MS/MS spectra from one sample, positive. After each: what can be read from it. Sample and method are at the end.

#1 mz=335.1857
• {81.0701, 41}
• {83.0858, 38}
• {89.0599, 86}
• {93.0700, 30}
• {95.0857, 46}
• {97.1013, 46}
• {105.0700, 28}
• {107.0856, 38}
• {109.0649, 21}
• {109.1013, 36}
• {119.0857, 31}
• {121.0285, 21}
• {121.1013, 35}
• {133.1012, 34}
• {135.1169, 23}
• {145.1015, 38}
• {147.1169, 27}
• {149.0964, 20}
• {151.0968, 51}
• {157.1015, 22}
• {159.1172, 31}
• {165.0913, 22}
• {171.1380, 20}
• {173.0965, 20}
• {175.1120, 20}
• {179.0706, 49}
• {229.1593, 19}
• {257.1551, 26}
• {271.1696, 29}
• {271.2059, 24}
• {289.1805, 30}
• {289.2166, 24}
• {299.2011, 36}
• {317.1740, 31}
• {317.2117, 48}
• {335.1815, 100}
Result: No confident match or formula. RT = 8.9 min

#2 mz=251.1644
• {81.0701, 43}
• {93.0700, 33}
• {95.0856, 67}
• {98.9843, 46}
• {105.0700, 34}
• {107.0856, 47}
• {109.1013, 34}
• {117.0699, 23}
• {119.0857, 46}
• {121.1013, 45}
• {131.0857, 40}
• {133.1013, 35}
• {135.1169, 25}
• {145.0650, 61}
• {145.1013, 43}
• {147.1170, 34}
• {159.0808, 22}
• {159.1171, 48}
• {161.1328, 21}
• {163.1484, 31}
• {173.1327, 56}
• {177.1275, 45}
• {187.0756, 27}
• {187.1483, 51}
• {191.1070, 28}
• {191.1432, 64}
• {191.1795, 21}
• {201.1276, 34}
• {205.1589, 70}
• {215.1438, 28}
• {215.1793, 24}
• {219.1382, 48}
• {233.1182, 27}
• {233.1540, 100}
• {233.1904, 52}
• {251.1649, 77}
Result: Likely formula C15H22O3 ([M+H]+, ion C15H23O3+). Confidence 0.72. RT = 9.0 min.
Peaks: 251.1649 = C15H23O3+ precursor; 233.1540 = C15H21O2+; 219.1382 = C14H19O2+; 215.1438 = C15H19O+; 205.1589 = C14H21O+; 201.1276 = C14H17O+; 191.1432 = C13H19O+; 191.1070 = C12H15O2+; 187.1483 = C14H19+; 177.1275 = C12H17O+; 173.1327 = C13H17+; 163.1484 = C12H19+; 161.1328 = C12H17+; 159.1171 = C12H15+; 147.1170 = C11H15+; 145.1013 = C11H13+; 135.1169 = C10H15+; 131.0857 = C10H11+; 121.1013 = C9H13+; 119.0857 = C9H11+; 117.0699 = C9H9+; 109.1013 = C8H13+; 107.0856 = C8H11+; 105.0700 = C8H9+; 95.0856 = C7H11+; 93.0700 = C7H9+; 81.0701 = C6H9+

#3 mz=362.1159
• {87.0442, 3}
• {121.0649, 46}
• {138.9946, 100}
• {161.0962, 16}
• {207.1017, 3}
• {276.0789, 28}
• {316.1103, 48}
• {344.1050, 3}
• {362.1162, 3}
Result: Putatively bezafibrate (C19H20ClNO4, [M+H]+): CC(C)(Oc1ccc(CCNC(=O)c2ccc(Cl)cc2)cc1)C(=O)O. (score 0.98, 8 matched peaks). RT = 8.8 min.
Peaks: 362.1162 = C19H21ClNO4+ precursor; 344.1050 = C19H19ClNO3+; 316.1103 = C18H19ClNO2+; 276.0789 = C15H15ClNO2+ (*Oc1ccc(CCNC(=O)c2ccc(Cl)cc2)cc1); 207.1017 = C12H15O3+ (*CCc1ccc(OC(C)(C)C(=O)O)cc1); 161.0962 = C11H13O+; 138.9946 = C7H4ClO+ (*C(=O)c1ccc(Cl)cc1); 121.0649 = C8H9O+; 87.0442 = C4H7O2+ (*C(C)(C)C(=O)O)

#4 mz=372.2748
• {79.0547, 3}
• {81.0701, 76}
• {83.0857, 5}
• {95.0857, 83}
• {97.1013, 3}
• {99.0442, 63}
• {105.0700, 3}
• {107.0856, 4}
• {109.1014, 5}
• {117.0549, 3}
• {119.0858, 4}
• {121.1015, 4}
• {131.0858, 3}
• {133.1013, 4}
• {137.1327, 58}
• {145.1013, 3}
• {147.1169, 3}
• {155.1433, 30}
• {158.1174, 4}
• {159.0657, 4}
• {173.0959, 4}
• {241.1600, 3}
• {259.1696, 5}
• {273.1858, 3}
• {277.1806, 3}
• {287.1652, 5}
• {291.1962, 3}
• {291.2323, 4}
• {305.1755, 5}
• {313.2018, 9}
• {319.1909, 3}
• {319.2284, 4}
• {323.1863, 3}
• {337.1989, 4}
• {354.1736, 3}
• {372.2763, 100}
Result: The ion is C20H38NO5+. Confidence 0.99. RT = 8.9 min.
Peaks: 372.2763 = C20H38NO5+ precursor; 313.2018 = C17H29O5+; 291.2323 = C19H31O2+; 259.1696 = C17H23O2+; 173.0959 = C12H13O+; 159.0657 = C7H11O4+; 158.1174 = C8H16NO2+; 155.1433 = C10H19O+; 137.1327 = C10H17+; 121.1015 = C9H13+; 119.0858 = C9H11+; 109.1014 = C8H13+; 107.0856 = C8H11+; 99.0442 = C5H7O2+; 95.0857 = C7H11+; 83.0857 = C6H11+; 81.0701 = C6H9+

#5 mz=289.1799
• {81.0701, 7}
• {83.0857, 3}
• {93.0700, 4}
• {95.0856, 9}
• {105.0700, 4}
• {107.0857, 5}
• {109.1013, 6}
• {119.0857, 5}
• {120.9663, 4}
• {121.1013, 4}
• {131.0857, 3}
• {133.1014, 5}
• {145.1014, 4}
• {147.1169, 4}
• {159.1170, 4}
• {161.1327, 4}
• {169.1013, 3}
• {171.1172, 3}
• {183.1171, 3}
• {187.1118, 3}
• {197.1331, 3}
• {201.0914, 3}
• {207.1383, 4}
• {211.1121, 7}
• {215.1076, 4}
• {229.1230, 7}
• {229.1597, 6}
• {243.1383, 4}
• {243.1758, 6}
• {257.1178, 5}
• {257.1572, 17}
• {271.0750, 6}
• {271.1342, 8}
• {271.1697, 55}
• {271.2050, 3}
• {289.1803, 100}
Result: The ion is C18H25O3+. Confidence 0.99. RT = 9.0 min.
Peaks: 289.1803 = C18H25O3+ precursor; 271.1697 = C18H23O2+; 243.1383 = C16H19O2+; 229.1597 = C16H21O+; 229.1230 = C15H17O2+; 215.1076 = C14H15O2+; 211.1121 = C15H15O+; 207.1383 = C13H19O2+; 201.0914 = C13H13O2+; 197.1331 = C15H17+; 187.1118 = C13H15O+; 183.1171 = C14H15+; 171.1172 = C13H15+; 169.1013 = C13H13+; 161.1327 = C12H17+; 159.1170 = C12H15+; 147.1169 = C11H15+; 145.1014 = C11H13+; 131.0857 = C10H11+; 121.1013 = C9H13+; 119.0857 = C9H11+; 109.1013 = C8H13+; 107.0857 = C8H11+; 105.0700 = C8H9+; 95.0856 = C7H11+; 93.0700 = C7H9+; 83.0857 = C6H11+; 81.0701 = C6H9+

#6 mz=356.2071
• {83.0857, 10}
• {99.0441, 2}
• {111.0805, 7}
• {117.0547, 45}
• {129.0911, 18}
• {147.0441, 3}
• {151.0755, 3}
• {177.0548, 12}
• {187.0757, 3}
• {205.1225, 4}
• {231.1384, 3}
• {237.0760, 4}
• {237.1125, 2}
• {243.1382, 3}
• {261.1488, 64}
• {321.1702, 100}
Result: Likely formula C18H26O6 ([M+NH4]+, ion C18H30NO6+). Confidence 0.99. RT = 8.8 min.
Peaks: 321.1702 = C18H25O5+; 261.1488 = C16H21O3+; 177.0548 = C10H9O3+; 129.0911 = C7H13O2+; 117.0547 = C5H9O3+; 111.0805 = C7H11O+; 83.0857 = C6H11+

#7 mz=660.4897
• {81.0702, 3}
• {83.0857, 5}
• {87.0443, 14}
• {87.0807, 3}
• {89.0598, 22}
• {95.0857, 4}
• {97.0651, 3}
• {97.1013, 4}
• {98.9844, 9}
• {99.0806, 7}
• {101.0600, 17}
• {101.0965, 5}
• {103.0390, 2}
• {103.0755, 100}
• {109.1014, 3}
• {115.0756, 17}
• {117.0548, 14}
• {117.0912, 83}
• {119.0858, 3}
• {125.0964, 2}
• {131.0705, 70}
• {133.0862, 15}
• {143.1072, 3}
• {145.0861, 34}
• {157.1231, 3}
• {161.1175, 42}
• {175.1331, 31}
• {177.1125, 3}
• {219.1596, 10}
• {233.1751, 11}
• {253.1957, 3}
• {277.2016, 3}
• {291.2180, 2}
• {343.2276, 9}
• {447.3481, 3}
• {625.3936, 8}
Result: Likely formula C32H66O12 ([M+NH4]+, ion C32H70NO12+). Confidence 0.90. RT = 9.0 min.
Peaks: 343.2276 = C22H31O3+; 233.1751 = C12H25O4+; 219.1596 = C11H23O4+; 175.1331 = C9H19O3+; 161.1175 = C8H17O3+; 145.0861 = C7H13O3+; 131.0705 = C6H11O3+; 117.0912 = C6H13O2+; 117.0548 = C5H9O3+; 115.0756 = C6H11O2+; 103.0755 = C5H11O2+; 101.0965 = C6H13O+; 101.0600 = C5H9O2+; 99.0806 = C6H11O+; 89.0598 = C4H9O2+; 87.0443 = C4H7O2+; 83.0857 = C6H11+

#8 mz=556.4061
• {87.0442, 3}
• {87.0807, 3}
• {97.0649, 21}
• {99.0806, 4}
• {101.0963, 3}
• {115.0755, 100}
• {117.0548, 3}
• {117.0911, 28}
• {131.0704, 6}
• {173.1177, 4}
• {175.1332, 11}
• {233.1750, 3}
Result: Likely formula C27H54O10 ([M+NH4]+, ion C27H58NO10+). Confidence 0.97. RT = 8.8 min.
Peaks: 175.1332 = C9H19O3+; 131.0704 = C6H11O3+; 117.0911 = C6H13O2+; 115.0755 = C6H11O2+; 97.0649 = C6H9O+

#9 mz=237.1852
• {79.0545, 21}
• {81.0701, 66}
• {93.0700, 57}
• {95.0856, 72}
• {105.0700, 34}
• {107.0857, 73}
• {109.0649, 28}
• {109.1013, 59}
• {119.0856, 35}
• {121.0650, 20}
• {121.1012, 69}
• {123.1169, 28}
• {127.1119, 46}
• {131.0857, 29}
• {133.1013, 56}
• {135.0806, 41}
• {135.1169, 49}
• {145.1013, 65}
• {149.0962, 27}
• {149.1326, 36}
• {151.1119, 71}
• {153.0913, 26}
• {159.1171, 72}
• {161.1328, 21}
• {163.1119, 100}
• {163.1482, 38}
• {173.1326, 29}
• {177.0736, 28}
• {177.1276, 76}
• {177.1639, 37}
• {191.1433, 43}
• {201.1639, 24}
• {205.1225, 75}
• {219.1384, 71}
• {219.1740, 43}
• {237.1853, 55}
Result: Likely formula C15H24O2 ([M+H]+, ion C15H25O2+). Confidence 0.92. RT = 8.9 min.
Peaks: 237.1853 = C15H25O2+ precursor; 219.1740 = C15H23O+; 201.1639 = C15H21+; 191.1433 = C13H19O+; 177.1639 = C13H21+; 177.1276 = C12H17O+; 173.1326 = C13H17+; 163.1482 = C12H19+; 163.1119 = C11H15O+; 161.1328 = C12H17+; 159.1171 = C12H15+; 153.0913 = C9H13O2+; 151.1119 = C10H15O+; 149.1326 = C11H17+; 149.0962 = C10H13O+; 135.1169 = C10H15+; 135.0806 = C9H11O+; 127.1119 = C8H15O+; 123.1169 = C9H15+; 121.1012 = C9H13+; 121.0650 = C8H9O+; 119.0856 = C9H11+; 109.1013 = C8H13+; 109.0649 = C7H9O+; 107.0857 = C8H11+; 105.0700 = C8H9+; 95.0856 = C7H11+; 93.0700 = C7H9+; 81.0701 = C6H9+; 79.0545 = C6H7+

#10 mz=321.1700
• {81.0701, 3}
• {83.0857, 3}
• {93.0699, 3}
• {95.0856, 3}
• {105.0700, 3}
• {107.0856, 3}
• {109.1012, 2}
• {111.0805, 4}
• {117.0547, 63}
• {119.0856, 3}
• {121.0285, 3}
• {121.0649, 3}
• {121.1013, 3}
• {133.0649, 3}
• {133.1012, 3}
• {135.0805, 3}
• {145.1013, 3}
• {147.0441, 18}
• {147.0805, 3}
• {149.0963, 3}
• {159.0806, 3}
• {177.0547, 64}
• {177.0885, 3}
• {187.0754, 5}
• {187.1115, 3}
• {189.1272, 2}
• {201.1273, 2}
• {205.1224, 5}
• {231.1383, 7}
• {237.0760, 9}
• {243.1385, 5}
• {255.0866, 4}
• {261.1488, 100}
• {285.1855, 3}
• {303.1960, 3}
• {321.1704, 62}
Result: The ion is C18H25O5+. Confidence 0.99. RT = 8.8 min.
Peaks: 321.1704 = C18H25O5+ precursor; 261.1488 = C16H21O3+; 243.1385 = C16H19O2+; 237.0760 = C12H13O5+; 231.1383 = C15H19O2+; 205.1224 = C13H17O2+; 187.0754 = C12H11O2+; 177.0547 = C10H9O3+; 147.0441 = C9H7O2+; 117.0547 = C5H9O3+; 111.0805 = C7H11O+

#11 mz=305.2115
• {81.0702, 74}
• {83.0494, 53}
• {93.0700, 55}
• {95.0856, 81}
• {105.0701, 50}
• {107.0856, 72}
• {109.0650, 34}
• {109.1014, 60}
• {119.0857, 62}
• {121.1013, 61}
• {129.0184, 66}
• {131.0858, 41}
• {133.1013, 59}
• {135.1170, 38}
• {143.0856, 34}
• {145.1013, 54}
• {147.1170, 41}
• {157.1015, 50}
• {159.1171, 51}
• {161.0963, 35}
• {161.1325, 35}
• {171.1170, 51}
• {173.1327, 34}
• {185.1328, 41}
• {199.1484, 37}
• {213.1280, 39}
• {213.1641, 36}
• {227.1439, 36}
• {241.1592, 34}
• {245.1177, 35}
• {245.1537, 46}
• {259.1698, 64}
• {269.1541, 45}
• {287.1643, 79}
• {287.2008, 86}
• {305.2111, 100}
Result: The ion is C19H29O3+. Confidence 1.00. RT = 9.0 min.
Peaks: 305.2111 = C19H29O3+ precursor; 287.2008 = C19H27O2+; 259.1698 = C17H23O2+; 245.1537 = C16H21O2+; 241.1592 = C17H21O+; 227.1439 = C16H19O+; 213.1641 = C16H21+; 199.1484 = C15H19+; 185.1328 = C14H17+; 173.1327 = C13H17+; 171.1170 = C13H15+; 161.1325 = C12H17+; 161.0963 = C11H13O+; 159.1171 = C12H15+; 157.1015 = C12H13+; 147.1170 = C11H15+; 145.1013 = C11H13+; 143.0856 = C11H11+; 135.1170 = C10H15+; 131.0858 = C10H11+; 121.1013 = C9H13+; 119.0857 = C9H11+; 109.1014 = C8H13+; 109.0650 = C7H9O+; 107.0856 = C8H11+; 105.0701 = C8H9+; 95.0856 = C7H11+; 93.0700 = C7H9+; 83.0494 = C5H7O+; 81.0702 = C6H9+

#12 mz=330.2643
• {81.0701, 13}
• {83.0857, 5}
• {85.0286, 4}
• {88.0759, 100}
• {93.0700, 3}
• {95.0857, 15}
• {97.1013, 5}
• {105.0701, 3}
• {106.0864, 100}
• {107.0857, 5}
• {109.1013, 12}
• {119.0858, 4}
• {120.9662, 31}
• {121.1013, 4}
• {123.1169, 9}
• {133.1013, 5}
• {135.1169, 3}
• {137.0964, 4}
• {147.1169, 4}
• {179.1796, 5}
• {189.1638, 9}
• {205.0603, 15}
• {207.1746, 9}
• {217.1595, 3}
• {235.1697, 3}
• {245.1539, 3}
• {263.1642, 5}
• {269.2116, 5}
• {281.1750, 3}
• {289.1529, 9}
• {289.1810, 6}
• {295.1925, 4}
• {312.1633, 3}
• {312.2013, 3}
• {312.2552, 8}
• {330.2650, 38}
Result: The ion is C18H36NO4+. Confidence 0.99. RT = 9.0 min.
Peaks: 330.2650 = C18H36NO4+ precursor; 269.2116 = C16H29O3+; 179.1796 = C13H23+; 123.1169 = C9H15+; 121.1013 = C9H13+; 119.0858 = C9H11+; 109.1013 = C8H13+; 107.0857 = C8H11+; 106.0864 = C4H12NO2+; 97.1013 = C7H13+; 95.0857 = C7H11+; 88.0759 = C4H10NO+; 85.0286 = C4H5O2+; 83.0857 = C6H11+; 81.0701 = C6H9+

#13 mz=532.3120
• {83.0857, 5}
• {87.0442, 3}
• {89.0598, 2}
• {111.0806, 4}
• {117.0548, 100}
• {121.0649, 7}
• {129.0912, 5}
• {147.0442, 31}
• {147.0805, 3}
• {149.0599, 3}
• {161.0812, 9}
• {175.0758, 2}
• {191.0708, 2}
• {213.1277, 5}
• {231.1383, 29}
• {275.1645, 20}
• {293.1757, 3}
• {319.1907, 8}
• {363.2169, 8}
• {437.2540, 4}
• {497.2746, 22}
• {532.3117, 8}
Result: Likely formula C26H42O10 ([M+NH4]+, ion C26H46NO10+). Confidence 0.95. RT = 8.8 min.
Peaks: 532.3117 = C26H46NO10+ precursor; 497.2746 = C26H41O9+; 275.1645 = C17H23O3+; 231.1383 = C15H19O2+; 213.1277 = C15H17O+; 161.0812 = C7H13O4+; 147.0442 = C9H7O2+; 129.0912 = C7H13O2+; 121.0649 = C8H9O+; 117.0548 = C5H9O3+; 83.0857 = C6H11+

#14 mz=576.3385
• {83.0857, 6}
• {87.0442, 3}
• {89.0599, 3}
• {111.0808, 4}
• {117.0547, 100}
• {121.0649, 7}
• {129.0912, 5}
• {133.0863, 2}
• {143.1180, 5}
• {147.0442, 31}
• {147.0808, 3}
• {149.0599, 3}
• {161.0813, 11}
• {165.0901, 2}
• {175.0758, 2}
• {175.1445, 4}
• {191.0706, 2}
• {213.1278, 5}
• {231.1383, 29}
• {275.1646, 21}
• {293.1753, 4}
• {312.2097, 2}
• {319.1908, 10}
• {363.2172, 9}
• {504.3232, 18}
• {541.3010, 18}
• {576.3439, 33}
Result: Likely formula C28H46O11 ([M+NH4]+, ion C28H50NO11+). Confidence 0.96. RT = 8.8 min.
Peaks: 576.3439 = C28H50NO11+ precursor; 541.3010 = C28H45O10+; 275.1646 = C17H23O3+; 231.1383 = C15H19O2+; 213.1278 = C15H17O+; 161.0813 = C7H13O4+; 147.0442 = C9H7O2+; 129.0912 = C7H13O2+; 121.0649 = C8H9O+; 117.0547 = C5H9O3+; 83.0857 = C6H11+

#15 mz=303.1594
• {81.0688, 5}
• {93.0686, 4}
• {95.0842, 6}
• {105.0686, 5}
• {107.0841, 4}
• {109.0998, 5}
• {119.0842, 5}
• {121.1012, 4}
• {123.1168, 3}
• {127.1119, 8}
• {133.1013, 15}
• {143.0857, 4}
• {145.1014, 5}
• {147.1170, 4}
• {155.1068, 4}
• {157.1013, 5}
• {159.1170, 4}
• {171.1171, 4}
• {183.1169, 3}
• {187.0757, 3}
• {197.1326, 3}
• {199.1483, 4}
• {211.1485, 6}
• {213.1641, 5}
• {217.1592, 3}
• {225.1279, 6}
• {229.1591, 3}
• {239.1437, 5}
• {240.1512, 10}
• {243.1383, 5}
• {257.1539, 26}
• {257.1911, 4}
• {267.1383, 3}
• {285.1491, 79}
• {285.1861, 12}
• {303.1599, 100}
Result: The ion is C18H23O4+. Confidence 0.99. RT = 9.0 min.
Peaks: 303.1599 = C18H23O4+ precursor; 285.1491 = C18H21O3+; 257.1539 = C17H21O2+; 243.1383 = C16H19O2+; 240.1512 = C17H20O+•; 239.1437 = C17H19O+; 225.1279 = C16H17O+; 213.1641 = C16H21+; 211.1485 = C16H19+; 199.1483 = C15H19+; 197.1326 = C15H17+; 187.0757 = C12H11O2+; 171.1171 = C13H15+; 159.1170 = C12H15+; 157.1013 = C12H13+; 155.1068 = C9H15O2+; 147.1170 = C11H15+; 145.1014 = C11H13+; 143.0857 = C11H11+; 127.1119 = C8H15O+; 121.1012 = C9H13+

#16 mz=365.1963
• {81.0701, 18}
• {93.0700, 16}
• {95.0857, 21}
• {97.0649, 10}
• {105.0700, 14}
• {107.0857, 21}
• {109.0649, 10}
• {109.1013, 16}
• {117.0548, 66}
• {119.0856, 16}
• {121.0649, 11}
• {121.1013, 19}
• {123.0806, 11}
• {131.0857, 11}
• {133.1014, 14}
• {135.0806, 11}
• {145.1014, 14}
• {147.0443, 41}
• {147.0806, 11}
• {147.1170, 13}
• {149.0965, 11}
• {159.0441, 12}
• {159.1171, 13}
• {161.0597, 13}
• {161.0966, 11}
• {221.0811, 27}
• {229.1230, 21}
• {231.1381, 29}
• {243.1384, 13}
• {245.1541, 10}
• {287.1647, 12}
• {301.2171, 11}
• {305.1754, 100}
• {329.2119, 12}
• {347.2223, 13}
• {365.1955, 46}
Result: The ion is C20H29O6+. Confidence 1.00. RT = 8.8 min.
Peaks: 365.1955 = C20H29O6+ precursor; 305.1754 = C18H25O4+; 287.1647 = C18H23O3+; 245.1541 = C16H21O2+; 243.1384 = C16H19O2+; 231.1381 = C15H19O2+; 229.1230 = C15H17O2+; 221.0811 = C12H13O4+; 161.0966 = C11H13O+; 161.0597 = C10H9O2+; 159.1171 = C12H15+; 159.0441 = C10H7O2+; 149.0965 = C10H13O+; 147.1170 = C11H15+; 147.0806 = C10H11O+; 147.0443 = C9H7O2+; 145.1014 = C11H13+; 135.0806 = C9H11O+; 131.0857 = C10H11+; 123.0806 = C8H11O+; 121.1013 = C9H13+; 121.0649 = C8H9O+; 119.0856 = C9H11+; 117.0548 = C5H9O3+; 109.1013 = C8H13+; 109.0649 = C7H9O+; 107.0857 = C8H11+; 105.0700 = C8H9+; 97.0649 = C6H9O+; 95.0857 = C7H11+; 93.0700 = C7H9+; 81.0701 = C6H9+

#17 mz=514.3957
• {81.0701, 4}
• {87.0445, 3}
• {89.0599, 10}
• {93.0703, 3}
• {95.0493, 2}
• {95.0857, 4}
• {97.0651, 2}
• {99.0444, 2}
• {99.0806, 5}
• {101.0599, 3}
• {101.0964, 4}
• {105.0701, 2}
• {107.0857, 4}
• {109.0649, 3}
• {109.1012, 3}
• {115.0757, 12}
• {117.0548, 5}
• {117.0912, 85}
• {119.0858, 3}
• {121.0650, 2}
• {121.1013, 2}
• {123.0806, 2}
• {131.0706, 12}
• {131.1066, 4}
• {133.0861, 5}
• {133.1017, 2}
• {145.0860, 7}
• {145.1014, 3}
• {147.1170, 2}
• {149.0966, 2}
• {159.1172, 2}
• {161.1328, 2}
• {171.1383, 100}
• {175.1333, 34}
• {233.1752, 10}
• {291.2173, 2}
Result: Likely formula C25H52O9 ([M+NH4]+, ion C25H56NO9+). Likely class: Organooxygen compounds. Confidence 0.95. RT = 8.9 min.
Peaks: 233.1752 = C12H25O4+; 175.1333 = C9H19O3+; 171.1383 = C10H19O2+; 145.0860 = C7H13O3+; 131.1066 = C7H15O2+; 131.0706 = C6H11O3+; 117.0912 = C6H13O2+; 117.0548 = C5H9O3+; 115.0757 = C6H11O2+; 107.0857 = C8H11+; 99.0806 = C6H11O+; 89.0599 = C4H9O2+

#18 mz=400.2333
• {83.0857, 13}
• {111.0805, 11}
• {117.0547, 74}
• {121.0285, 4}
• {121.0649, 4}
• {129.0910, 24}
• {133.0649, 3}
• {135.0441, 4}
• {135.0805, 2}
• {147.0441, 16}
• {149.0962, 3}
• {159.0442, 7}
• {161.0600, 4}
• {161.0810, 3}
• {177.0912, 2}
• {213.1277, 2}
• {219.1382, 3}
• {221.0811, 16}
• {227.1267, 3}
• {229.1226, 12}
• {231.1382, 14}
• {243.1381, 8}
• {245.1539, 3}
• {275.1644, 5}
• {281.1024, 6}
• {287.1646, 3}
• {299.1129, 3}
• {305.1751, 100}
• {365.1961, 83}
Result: Likely formula C20H30O7 ([M+NH4]+, ion C20H34NO7+). Confidence 0.93. RT = 8.8 min.
Peaks: 365.1961 = C20H29O6+; 305.1751 = C18H25O4+; 275.1644 = C17H23O3+; 161.0600 = C10H9O2+; 159.0442 = C10H7O2+; 147.0441 = C9H7O2+; 129.0910 = C7H13O2+; 121.0649 = C8H9O+; 121.0285 = C7H5O2+; 117.0547 = C5H9O3+; 111.0805 = C7H11O+; 83.0857 = C6H11+

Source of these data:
Source given for the study: environmental samples
MS platform: Q Exactive
This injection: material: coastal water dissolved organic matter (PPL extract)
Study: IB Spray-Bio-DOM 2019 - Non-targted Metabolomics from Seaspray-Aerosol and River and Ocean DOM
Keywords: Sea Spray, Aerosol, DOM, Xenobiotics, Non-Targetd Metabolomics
